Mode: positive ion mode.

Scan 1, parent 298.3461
81.0338 34
108.8676 32
134.1192 43
156.1716 71
158.0541 27
158.1902 312 C10H24N+ (loss of C10H20)
159.0668 43
159.1954 29
172.0729 77
173.0813 38
184.0749 29
184.2042 35
186.0824 33
186.2209 302 C12H28N+ (loss of C8H16)
187.2240 130
213.9480 31
218.8108 29
220.1272 31
224.8537 31
252.2641 29
295.9054 30
298.3466 999 precursor
ID: The ion is C20H44N+. (p = 0.96). Observed at 7.0 min.

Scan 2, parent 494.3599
155.0111 101 C3H8O5P+
322.3462 999 C22H44N+ (loss of C3H9O6P)
323.3497 322
324.3477 79
340.3548 316 C22H46NO+ (loss of C3H7O5P)
341.3630 82
420.3186 93
476.3456 69
494.3606 40 precursor
ID: Lipid LPE O-20:1 (C25H52NO6P, [M+H]+); chains and positions are not fixed. (p = 0.95). Observed at 8.3 min.

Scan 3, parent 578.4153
65.9318 123
104.1064 245 C5H14NO+
121.1010 112 C9H13+
124.9975 129
130.0979 118
149.1510 120
163.0132 102
184.0730 999 C5H15NO4P+
185.0830 224 C12H11NO+•
186.0785 116
219.1696 152
240.0974 87
337.1134 131
364.1251 89
368.2029 112
371.1957 87
407.3522 122 C26H47O3+ (loss of C4H14NO4P)
408.3481 91 C25H46NO3+ (loss of C5H15O4P)
519.2665 98
519.2803 89
557.9217 98
578.4181 168 precursor
ID: Fragments are those of a lysophosphatidylcholine. Mass fits LPC 22:1, C30H60NO7P, as [M+H]+. Observed at 8.3 min.

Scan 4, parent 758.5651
81.0696 66 C6H9+
146.9848 117 C4H4O4P+
159.8537 66
184.0737 999 C5H15NO4P+
185.0795 90
186.8847 61
206.8920 89
226.9515 143
328.2343 66
362.9227 63
402.8752 78
421.8918 66
457.7888 62
478.3394 71
502.3478 72 C23H53NO8P+
549.7539 77
556.8708 64
691.5303 80
697.4782 86
698.4868 84
756.5544 109
758.5600 101
ID: Lipid PC 34:2 (C42H80NO8P, [M+H]+); chains and positions are not fixed. (p = 0.91). Observed at 13.1 min.

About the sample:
Organism: Homo sapiens
Mass spectrometer: maXis
Material: sputum
Method: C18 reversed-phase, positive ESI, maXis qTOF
Dataset: Cross Sectional CF Sputum Samples
